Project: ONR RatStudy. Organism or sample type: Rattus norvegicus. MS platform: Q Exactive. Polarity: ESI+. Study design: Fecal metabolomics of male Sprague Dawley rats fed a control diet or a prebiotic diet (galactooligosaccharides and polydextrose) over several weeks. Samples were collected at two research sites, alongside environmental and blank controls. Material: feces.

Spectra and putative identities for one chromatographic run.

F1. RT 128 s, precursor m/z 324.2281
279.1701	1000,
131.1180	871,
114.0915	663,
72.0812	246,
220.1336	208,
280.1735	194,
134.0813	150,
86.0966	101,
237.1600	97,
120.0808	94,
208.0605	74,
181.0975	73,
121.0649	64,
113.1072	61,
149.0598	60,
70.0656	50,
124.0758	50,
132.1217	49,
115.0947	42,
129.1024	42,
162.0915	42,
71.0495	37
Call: The ion is C17H30N3O3+. This ion alone may not settle the call. Estimated probability 0.94.
Assigned peaks: 70.0656 C4H8N+; 72.0812 C4H10N+; 86.0966 C5H12N+; 113.1072 C6H13N2+; 114.0915 C6H12NO+; 120.0808 C8H10N+; 121.0649 C8H9O+; 124.0758 C7H10NO+; 129.1024 C6H13N2O+; 131.1180 C6H15N2O+; 134.0813 C5H12NO3+; 149.0598 C9H9O2+; 162.0915 C10H12NO+; 181.0975 C9H13N2O2+; 220.1336 C13H18NO2+; 237.1600 C13H21N2O2+ (C4H9NO lost); 279.1701 C15H23N2O3+ (C2H7N lost)

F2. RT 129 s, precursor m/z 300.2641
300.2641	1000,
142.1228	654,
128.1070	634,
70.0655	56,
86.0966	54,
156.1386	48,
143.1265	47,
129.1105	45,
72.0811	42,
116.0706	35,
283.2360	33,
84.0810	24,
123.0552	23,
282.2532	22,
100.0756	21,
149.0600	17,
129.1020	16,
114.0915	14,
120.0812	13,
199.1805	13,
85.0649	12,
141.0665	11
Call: Formula only (level 4): C16H33N3O2, [M+H]+.
Assigned peaks: 70.0655 C4H8N+; 72.0811 C4H10N+; 86.0966 C5H12N+; 116.0706 C5H10NO2+; 128.1070 C7H14NO+; 142.1228 C8H16NO+; 156.1386 C9H18NO+; 300.2641 precursor

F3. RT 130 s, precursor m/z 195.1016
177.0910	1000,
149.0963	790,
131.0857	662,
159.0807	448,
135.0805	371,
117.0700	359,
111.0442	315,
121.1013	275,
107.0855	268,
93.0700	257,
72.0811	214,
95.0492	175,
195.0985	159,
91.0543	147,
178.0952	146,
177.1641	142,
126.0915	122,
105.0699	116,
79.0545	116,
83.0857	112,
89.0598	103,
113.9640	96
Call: The ion is C11H15O3+. Estimated probability 1.00.
Assigned peaks: 79.0545 C6H7+; 83.0857 C6H11+; 91.0543 C7H7+; 93.0700 C7H9+; 95.0492 C6H7O+; 105.0699 C8H9+ (C3H6O3 lost); 107.0855 C8H11+ (C3H4O3 lost); 111.0442 C6H7O2+ (C5H8O lost); 117.0700 C9H9+ (C2H6O3 lost); 121.1013 C9H13+ (C2H2O3 lost); 131.0857 C10H11+ (CH2O2 + H2O lost); 135.0805 C9H11O+ (C2H4O2 lost); 149.0963 C10H13O+ (CH2O2 lost); 159.0807 C11H11O+ (2 H2O lost); 177.0910 C11H13O2+ (H2O lost)

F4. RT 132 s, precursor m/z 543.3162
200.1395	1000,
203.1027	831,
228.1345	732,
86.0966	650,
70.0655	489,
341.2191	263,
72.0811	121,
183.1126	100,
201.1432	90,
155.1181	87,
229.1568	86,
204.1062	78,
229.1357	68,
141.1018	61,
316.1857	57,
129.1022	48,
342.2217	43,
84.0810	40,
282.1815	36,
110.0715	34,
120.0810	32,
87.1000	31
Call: C24H43N6O8+; most likely C24H42N6O8 as [M+H]+. No structure assigned. Likely class: Polypeptides. Estimated probability 0.99.
Assigned peaks: 70.0655 C4H8N+; 72.0811 C4H10N+; 86.0966 C5H12N+; 129.1022 C6H13N2O+; 141.1018 C7H13N2O+; 155.1181 C8H15N2O+; 183.1126 C9H15N2O2+; 200.1395 C9H18N3O2+; 203.1027 C8H15N2O4+; 228.1345 C10H18N3O3+

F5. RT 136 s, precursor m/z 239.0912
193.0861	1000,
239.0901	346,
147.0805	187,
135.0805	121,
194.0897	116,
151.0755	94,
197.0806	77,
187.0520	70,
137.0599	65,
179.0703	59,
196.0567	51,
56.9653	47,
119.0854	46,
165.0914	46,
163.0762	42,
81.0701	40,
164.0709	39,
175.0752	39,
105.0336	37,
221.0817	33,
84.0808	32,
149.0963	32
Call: C12H15O5+; most likely C12H14O5 as [M+H]+. No structure assigned. Estimated probability 0.78.
Assigned peaks: 119.0854 C9H11+; 135.0805 C9H11O+; 137.0599 C8H9O2+; 147.0805 C10H11O+ (C2H4O4 lost); 151.0755 C9H11O2+ (C3H4O3 lost); 163.0762 C10H11O2+ (C2H4O3 lost); 165.0914 C10H13O2+ (C2H2O3 lost); 179.0703 C10H11O3+ (C2H4O2 lost); 193.0861 C11H13O3+ (CH2O2 lost); 197.0806 C10H13O4+ (C2H2O lost); 239.0901 precursor

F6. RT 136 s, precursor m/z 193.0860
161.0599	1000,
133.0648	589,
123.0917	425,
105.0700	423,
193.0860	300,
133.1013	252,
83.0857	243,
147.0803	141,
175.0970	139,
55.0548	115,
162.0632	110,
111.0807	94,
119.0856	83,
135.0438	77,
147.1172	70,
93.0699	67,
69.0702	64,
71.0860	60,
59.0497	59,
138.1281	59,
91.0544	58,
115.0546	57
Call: The ion is C11H13O3+. Estimated probability 1.00.
Assigned peaks: 55.0548 C4H7+; 59.0497 C3H7O+; 69.0702 C5H9+; 91.0544 C7H7+; 93.0699 C7H9+; 105.0700 C8H9+ (C3H4O3 lost); 111.0807 C7H11O+ (C4H2O2 lost); 115.0546 C9H7+ (C2H6O3 lost); 119.0856 C9H11+ (C2H2O3 lost); 133.0648 C9H9O+ (C2H4O2 lost); 135.0438 C8H7O2+ (C3H6O lost); 147.0803 C10H11O+ (CH2O2 lost); 161.0599 C10H9O2+ (CH4O lost); 193.0860 precursor

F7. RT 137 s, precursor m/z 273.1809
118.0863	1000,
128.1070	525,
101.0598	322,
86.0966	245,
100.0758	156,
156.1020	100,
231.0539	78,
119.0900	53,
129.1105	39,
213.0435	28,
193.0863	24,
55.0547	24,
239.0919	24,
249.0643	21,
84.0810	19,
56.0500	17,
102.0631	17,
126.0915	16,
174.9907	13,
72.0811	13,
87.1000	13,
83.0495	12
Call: C13H25N2O4+; most likely C13H24N2O4 as [M+H]+. No structure assigned. Likely class: Carboxylic acids and derivatives. Estimated probability 0.98.
Assigned peaks: 86.0966 C5H12N+; 100.0758 C5H10NO+; 101.0598 C5H9O2+; 118.0863 C5H12NO2+; 128.1070 C7H14NO+; 156.1020 C8H14NO2+

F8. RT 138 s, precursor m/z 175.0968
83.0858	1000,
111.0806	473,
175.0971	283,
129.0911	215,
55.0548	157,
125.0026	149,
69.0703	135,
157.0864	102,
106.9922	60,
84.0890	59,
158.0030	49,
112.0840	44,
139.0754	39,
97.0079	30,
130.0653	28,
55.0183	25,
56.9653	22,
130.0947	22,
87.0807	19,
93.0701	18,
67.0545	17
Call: [M+H]+ of Suberic acid (C8H14O4); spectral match. O=C(O)CCCCCCC(=O)O. Belongs to Fatty Acyls.
Assigned peaks: 55.0183 C3H3O+; 55.0548 C4H7+; 67.0545 C5H7+; 69.0703 C5H9+; 83.0858 C6H11+ (C2H4O4 lost); 87.0807 C5H11O+ (C3H4O3 lost); 93.0701 C7H9+ (CH6O4 lost); 111.0806 C7H11O+ (CH2O2 + H2O lost); 129.0911 C7H13O2+ (CH2O2 lost); 139.0754 C8H11O2+ (2 H2O lost); 157.0864 C8H13O3+ (H2O lost); 175.0971 precursor
